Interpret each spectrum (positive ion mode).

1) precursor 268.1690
(105.0700, 100) C8H9+, (148.0754, 26) C9H10NO+, (93.0703, 17) C7H9+, (121.1011, 16) C9H13+, (268.1686, 12) C18H22NO+ precursor, (79.0548, 11) C6H7+, (147.0800, 8) C10H11O+, (91.0546, 7) C7H7+
(119.0856, 5) C9H11+, (130.0650, 4) C9H8N+
Annotation: C18H22NO+; most likely C18H21NO as [M+H]+. No structure assigned. RT 2.9 min.

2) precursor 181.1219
(111.0441, 100) C6H7O2+ loss of C5H10, (125.0595, 31) C7H9O2+ loss of C4H8, (107.0857, 24) C8H11+ loss of C3H6O2, (181.1218, 24) C11H17O2+ precursor, (135.0802, 19) C9H11O+ loss of C2H6O, (135.1164, 19) C10H15+ loss of CH2O2, (145.1009, 16) C11H13+ loss of 2 H2O, (163.1112, 15) C11H15O+ loss of H2O
(55.0550, 14) C4H7+, (93.0702, 13) C7H9+ loss of C4H8O2
Annotation: The ion is C11H17O2+. RT 2.9 min.

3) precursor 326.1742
(105.0337, 100) C7H5O+, (187.1113, 27) C13H15O+, (121.0648, 21) C8H9O+, (308.1639, 13) C20H22NO2+ loss of H2O, (172.0877, 5), (205.1221, 4), (326.1740, 3) C20H24NO3+ precursor
Annotation: The ion is C20H24NO3+. RT 3.0 min.

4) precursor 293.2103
(275.1998, 100) C18H27O2+ loss of H2O, (107.0857, 78) C8H11+, (105.0700, 27) C8H9+, (133.1009, 25) C10H13+, (93.0703, 22) C7H9+, (79.0548, 19) C6H7+, (119.0856, 18) C9H11+, (81.0705, 18) C6H9+
(147.1164, 17) C11H15+, (95.0859, 17) C7H11+
Annotation: The ion is C18H29O3+. RT 3.0 min.

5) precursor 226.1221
(105.0337, 100) C7H5O+, (105.0701, 36) C8H9+, (226.1221, 19) C15H16NO+ precursor
Annotation: The ion is C15H16NO+. RT 3.0 min.

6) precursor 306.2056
(105.0701, 100) C8H9+, (288.1950, 50) C18H26NO2+ loss of H2O, (122.0964, 35) C8H12N+, (99.0807, 30) C6H11O+, (71.0862, 21) C5H11+, (306.2062, 20) C18H28NO3+ precursor, (167.1063, 11) C10H15O2+, (69.0705, 9) C5H9+
(85.0289, 7), (79.0546, 4) C6H7+
Annotation: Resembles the [M+H]+ spectrum of 3-hydroxydecanoyl phenethylamine (CCCCCCCC(O)CC(=O)NCCc1ccccc1, m/z 292.2271); the precursor differs by +O -H2. Ion C18H28NO3+, neutral C18H27NO3. Suggests CH2 oxidized to a carbonyl. The scaffold is a hypothesis. RT 3.0 min.

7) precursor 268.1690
(105.0701, 100) C8H9+, (121.1011, 52) C9H13+, (93.0702, 40) C7H9+, (79.0548, 37) C6H7+, (147.0801, 29) C10H11O+, (119.0855, 22) C9H11+, (91.0546, 21) C7H7+, (268.1690, 17) C18H22NO+ precursor
(148.0752, 13) C9H10NO+, (190.1224, 6) C12H16NO+ loss of C6H6
Annotation: The ion is C18H22NO+. RT 3.0 min.

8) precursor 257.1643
(144.0805, 100) C10H10N+, (83.0497, 52) C5H7O+, (175.1227, 41) C11H15N2+ loss of C5H6O, (132.0806, 12) C9H10N+, (257.1645, 8) C16H21N2O+ precursor, (226.1217, 3)
Annotation: C16H21N2O+; most likely C16H20N2O as [M+H]+. No structure assigned. RT 3.0 min.
Structure candidates for C16H20N2O [M+H]+, most likely first: CC(C)=CC(=O)N(C)CCc1c[nH]c2ccccc12 (in silico) (16%); none of these (84%)

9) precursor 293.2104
(275.1999, 100) C18H27O2+ loss of H2O, (107.0857, 80) C8H11+, (79.0548, 23) C6H7+, (105.0701, 22) C8H9+, (93.0703, 22) C7H9+, (133.1009, 19) C10H13+, (121.1011, 18) C9H13+, (119.0855, 16) C9H11+
(147.1165, 16) C11H15+, (81.0704, 15) C6H9+
Annotation: The ion is C18H29O3+. Class: Fatty Acyls. RT 3.0 min.

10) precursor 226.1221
(105.0339, 100) C7H5O+, (105.0702, 35) C8H9+, (226.1225, 21) C15H16NO+ precursor
Annotation: The ion is C15H16NO+. Class: Benzene and substituted derivatives. RT 3.0 min.

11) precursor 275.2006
(275.2003, 100) C18H27O2+ precursor, (133.1012, 40) C10H13+, (105.0702, 37) C8H9+, (147.1166, 27) C11H15+, (91.0548, 24) C7H7+, (119.0857, 24) C9H11+, (145.1011, 19) C11H13+, (81.0705, 12) C6H9+
(159.1164, 12) C12H15+, (131.0856, 10) C10H11+
Annotation: The ion is C18H27O2+. Class: Fatty Acyls. RT 3.0 min.

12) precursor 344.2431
(81.0705, 100) C6H9+, (93.0705, 85) C7H9+, (79.0548, 81) C6H7+, (91.0547, 75) C7H7+, (121.1014, 69) C9H13+, (67.0550, 68) C5H7+, (95.0860, 57) C7H11+, (119.0856, 53) C9H11+
(105.0703, 52) C8H9+, (83.0499, 46) C5H7O+
Annotation: C18H34NO5+; most likely C18H30O5 as [M+NH4]+. No structure assigned. RT 3.0 min.

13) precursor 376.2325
(69.0707, 100) C5H9+, (97.0653, 68) C6H9O+, (81.0705, 53) C6H9+, (95.0496, 48) C6H7O+, (79.0548, 46) C6H7+, (67.0551, 45) C5H7+, (81.0341, 36) C5H5O+, (55.0551, 35) C4H7+
(97.1016, 33) C7H13+, (109.0653, 32) C7H9O+
Annotation: C18H34NO7+; most likely C18H30O7 as [M+NH4]+. No structure assigned. RT 3.0 min.

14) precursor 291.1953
(93.0705, 100) C7H9+, (273.1849, 58) C18H25O2+ loss of H2O, (291.1953, 49) C18H27O3+ precursor, (119.0859, 28) C9H11+, (81.0706, 27) C6H9+, (105.0702, 23) C8H9+, (91.0549, 23) C7H7+, (145.1013, 22) C11H13+
(79.0549, 21) C6H7+, (131.0856, 19) C10H11+
Annotation: The ion is C18H27O3+. RT 3.0 min.

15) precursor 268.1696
(105.0704, 100) C8H9+, (121.1015, 65) C9H13+, (79.0550, 41) C6H7+, (147.0806, 40) C10H11O+, (93.0705, 39) C7H9+, (119.0859, 28) C9H11+, (268.1693, 24) C18H22NO+ precursor, (91.0549, 22) C7H7+
(148.0760, 17) C9H10NO+, (122.0966, 9) C8H12N+
Annotation: The ion is C18H22NO+. Class: Fatty Acyls. RT 3.0 min.

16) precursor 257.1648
(144.0809, 100) C10H10N+, (83.0499, 52) C5H7O+, (175.1232, 52) C11H15N2+ loss of C5H6O, (132.0810, 13) C9H10N+, (257.1654, 13) C16H21N2O+ precursor, (226.1231, 4) C15H16NO+ loss of CH5N, (214.1232, 4), (145.1013, 3)
(114.0919, 3)
Annotation: C16H21N2O+; most likely C16H20N2O as [M+H]+. No structure assigned. Class: Indoles and derivatives. RT 3.0 min.
Structure candidates for C16H20N2O [M+H]+, most likely first: CC(C)=CC(=O)N(C)CCc1c[nH]c2ccccc12 (in silico) (16%); none of these (84%)

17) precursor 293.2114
(275.2003, 100) C18H27O2+ loss of H2O, (107.0858, 96) C8H11+, (79.0549, 28) C6H7+, (81.0705, 23) C6H9+, (105.0702, 22) C8H9+, (93.0704, 22) C7H9+, (121.1013, 20) C9H13+, (119.0857, 20) C9H11+
(133.1011, 18) C10H13+, (91.0547, 15) C7H7+
Annotation: The ion is C18H29O3+. RT 3.1 min.

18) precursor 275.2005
(275.2004, 100) C18H27O2+ precursor, (105.0702, 48) C8H9+, (133.1012, 44) C10H13+, (119.0858, 33) C9H11+, (147.1167, 28) C11H15+, (91.0548, 28) C7H7+, (145.1012, 16) C11H13+, (81.0705, 16) C6H9+
(107.0858, 11) C8H11+, (95.0860, 11) C7H11+
Annotation: The ion is C18H27O2+. RT 3.1 min.

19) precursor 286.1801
(105.0702, 100) C8H9+, (147.0804, 70) C10H11O+, (268.1695, 36) C18H22NO+ loss of H2O, (286.1800, 35) C18H24NO2+ precursor, (83.0498, 34) C5H7O+, (119.0858, 27) C9H11+, (121.1014, 26) C9H13+, (107.0495, 23) C7H7O+
(79.0549, 21) C6H7+, (93.0704, 17) C7H9+
Annotation: C18H24NO2+; most likely C18H23NO2 as [M+H]+. No structure assigned. RT 3.1 min.

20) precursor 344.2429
(81.0705, 100) C6H9+, (93.0703, 77) C7H9+, (95.0859, 74) C7H11+, (67.0549, 71) C5H7+, (91.0547, 61) C7H7+, (79.0548, 54) C6H7+, (109.1013, 37) C8H13+, (119.0856, 36) C9H11+
(105.0702, 32) C8H9+, (107.0858, 30) C8H11+
Annotation: C18H34NO5+; most likely C18H30O5 as [M+NH4]+. No structure assigned. RT 3.1 min.

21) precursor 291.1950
(273.1845, 100) C18H25O2+ loss of H2O, (291.1953, 74) C18H27O3+ precursor, (131.0856, 68) C10H11+, (91.0548, 63) C7H7+, (57.0344, 62) C3H5O+, (93.0704, 62) C7H9+, (119.0858, 54) C9H11+, (207.1378, 52) C13H19O2+ loss of C5H8O
(109.0654, 46) C7H9O+, (79.0549, 41) C6H7+
Annotation: The ion is C18H27O3+. RT 3.1 min.

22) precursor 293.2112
(275.2003, 100) C18H27O2+ loss of H2O, (107.0860, 64) C8H11+, (81.0706, 33) C6H9+, (105.0704, 22) C8H9+, (79.0550, 22) C6H7+, (147.1170, 19) C11H15+, (97.0654, 19) C6H9O+, (91.0549, 17) C7H7+
(119.0859, 17) C9H11+, (149.0963, 16) C10H13O+
Annotation: The ion is C18H29O3+. RT 3.1 min.

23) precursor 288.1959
(105.0703, 100) C8H9+, (148.0757, 40) C9H10NO+, (81.0706, 29) C6H9+, (270.1852, 24) C18H24NO+ loss of H2O, (288.1954, 19) C18H26NO2+ precursor, (67.0551, 14) C5H7+, (122.0965, 12) C8H12N+, (123.1172, 11) C9H15+
(93.0704, 7) C7H9+, (79.0549, 6) C6H7+
Annotation: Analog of FA 11:1;O amide of phenethylamine; mass difference -16.0313, -CH4. Formula C18H25NO2, [M+H]+. The scaffold is a hypothesis. RT 3.1 min.

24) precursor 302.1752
(104.0625, 100) C8H8+•, (215.1304, 72) C14H17NO+•, (105.0703, 67) C8H9+, (302.1747, 59) C18H24NO3+ precursor, (124.0758, 37) C7H10NO+, (95.0497, 30) C6H7O+, (67.0550, 26) C5H7+, (148.0757, 25) C9H10NO+
(96.0813, 18) C6H10N+, (79.0549, 17) C6H7+
Annotation: C18H24NO3+; most likely C18H23NO3 as [M+H]+. No structure assigned. RT 3.1 min.

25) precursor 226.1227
(105.0339, 100) C7H5O+, (105.0702, 42) C8H9+, (226.1226, 19) C15H16NO+ precursor
Annotation: The ion is C15H16NO+. RT 3.1 min.

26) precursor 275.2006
(275.2004, 100) C18H27O2+ precursor, (105.0703, 71) C8H9+, (133.1012, 62) C10H13+, (119.0858, 44) C9H11+, (91.0548, 43) C7H7+, (147.1169, 34) C11H15+, (81.0706, 23) C6H9+, (145.1011, 20) C11H13+
(131.0855, 15) C10H11+, (93.0704, 15) C7H9+
Annotation: The ion is C18H27O2+. RT 3.1 min.

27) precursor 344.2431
(81.0706, 100) C6H9+, (93.0704, 97) C7H9+, (121.1013, 68) C9H13+, (79.0550, 66) C6H7+, (67.0551, 62) C5H7+, (91.0548, 61) C7H7+, (83.0497, 53) C5H7O+, (95.0861, 53) C7H11+
(105.0701, 48) C8H9+, (167.1065, 40) C10H15O2+
Annotation: C18H34NO5+; most likely C18H30O5 as [M+NH4]+. No structure assigned. RT 3.1 min.

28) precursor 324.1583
(105.0338, 100) C7H5O+, (324.1589, 29) C20H22NO3+ precursor, (203.1065, 18) C13H15O2+, (237.1120, 16), (173.0966, 5) C12H13O+, (170.0581, 4), (95.0493, 4)
Annotation: The ion is C20H22NO3+. RT 3.1 min.

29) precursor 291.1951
(291.1949, 100) C18H27O3+ precursor, (273.1844, 84) C18H25O2+ loss of H2O, (81.0706, 49) C6H9+, (119.0857, 45) C9H11+, (93.0705, 35) C7H9+, (79.0550, 34) C6H7+, (91.0548, 32) C7H7+, (95.0861, 30) C7H11+
(69.0706, 29) C5H9+, (131.0854, 28) C10H11+
Annotation: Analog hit: FA 18:2;O3 | [M+H-2H2O]+ | delta -2.0157 | -H2. Ion formula C18H27O3+. The link is tentative. RT 3.1 min.

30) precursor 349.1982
(207.0992, 100) C10H16NaO3+, (349.1985, 44) C18H30NaO5+ precursor, (262.1535, 34), (208.1065, 16), (303.1575, 14) C16H24NaO4+ loss of C2H6O, (203.1405, 8) C12H20NaO+
Annotation: C18H30NaO5+; most likely C18H30O5 as [M+Na]+. No structure assigned. RT 3.1 min.

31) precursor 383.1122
(383.1122, 100) C21H19O7+ precursor, (97.0289, 71) C5H5O2+, (203.0336, 36) C11H7O4+, (201.0181, 36), (95.0497, 22) C6H7O+, (141.0546, 16) C7H9O3+, (215.0339, 15) C12H7O4+, (135.0804, 13) C9H11O+
(111.0447, 11) C6H7O2+, (107.0857, 11) C8H11+
Annotation: C21H19O7+; most likely C21H18O7 as [M+H]+. No structure assigned. Class: Coumarins and derivatives. RT 3.1 min.

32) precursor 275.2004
(275.2002, 100) C18H27O2+ precursor, (105.0702, 62) C8H9+, (133.1012, 52) C10H13+, (119.0857, 52) C9H11+, (91.0548, 40) C7H7+, (147.1169, 31) C11H15+, (145.1009, 18) C11H13+, (81.0706, 18) C6H9+
(93.0706, 17) C7H9+, (95.0860, 14) C7H11+
Annotation: The ion is C18H27O2+. Class: Fatty Acyls. RT 3.1 min.

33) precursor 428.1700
(383.1122, 100) C21H19O7+ loss of C2H7N, (97.0289, 29) C5H5O2+, (201.0179, 15), (203.0336, 14) C11H7O4+, (95.0494, 10) C6H7O+, (141.0548, 7) C7H9O3+, (215.0330, 7) C12H7O4+, (383.1599, 4)
(137.0597, 4) C8H9O2+, (181.0862, 3)
Annotation: The ion is C23H26NO7+. Class: Coumarins and derivatives. RT 3.2 min.

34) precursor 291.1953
(291.1951, 100) C18H27O3+ precursor, (273.1846, 86) C18H25O2+ loss of H2O, (57.0344, 59), (91.0548, 48) C7H7+, (145.1011, 46) C11H13+, (81.0704, 45) C6H9+, (67.0551, 44) C5H7+, (119.0857, 43) C9H11+
(217.1582, 43), (131.0855, 41) C10H11+
Annotation: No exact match. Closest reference: FA 18:2;O3 ([M+H-2H2O]+ 293.2111), shifted by -2.0157 (-H2). That gives C18H27O3+. The formula is firmer than the structure. RT 3.2 min.

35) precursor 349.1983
(303.1564, 100) C16H24NaO4+ loss of C2H6O, (207.0990, 80) C10H16NaO3+, (349.1987, 78) C18H30NaO5+ precursor, (262.1546, 17), (208.1068, 15), (331.1893, 5) C18H28NaO4+ loss of H2O, (203.1405, 3)
Annotation: C18H30NaO5+; most likely C18H30O5 as [M+Na]+. No structure assigned. RT 3.2 min.

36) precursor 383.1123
(383.1122, 100) C21H19O7+ precursor, (97.0289, 62) C5H5O2+, (201.0182, 25), (203.0334, 24) C11H7O4+, (95.0499, 16) C6H7O+, (135.0809, 12) C9H11O+, (141.0548, 11) C7H9O3+, (215.0346, 10) C12H7O4+
(111.0442, 9) C6H7O2+, (181.0861, 8) C10H13O3+
Annotation: C21H19O7+; most likely C21H18O7 as [M+H]+. No structure assigned. RT 3.2 min.

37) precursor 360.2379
(79.0549, 100) C6H7+, (67.0550, 96) C5H7+, (91.0547, 87) C7H7+, (93.0703, 76) C7H9+, (81.0705, 75) C6H9+, (105.0703, 50) C8H9+, (119.0855, 49) C9H11+, (95.0860, 46) C7H11+
(95.0496, 44) C6H7O+, (107.0858, 43) C8H11+
Annotation: C18H34NO6+; most likely C18H30O6 as [M+NH4]+. No structure assigned. RT 3.2 min.

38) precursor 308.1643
(105.0339, 100) C7H5O+, (172.0881, 33) C12H12O+•, (187.1116, 33) C13H15O+, (308.1642, 13) C20H22NO2+ precursor, (95.0497, 4), (171.0806, 4)
Annotation: The ion is C20H22NO2+. RT 3.2 min.

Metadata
Sample origin: Limonia acidissima
Mass spectrometer: Q Exactive
Sample metadata: extract: ethyl acetate (100%); material: leaves; method: Q Exactive, reverse phase C18, ESI positive
Dataset: sdiv ecometabolomics toydataset
Accession: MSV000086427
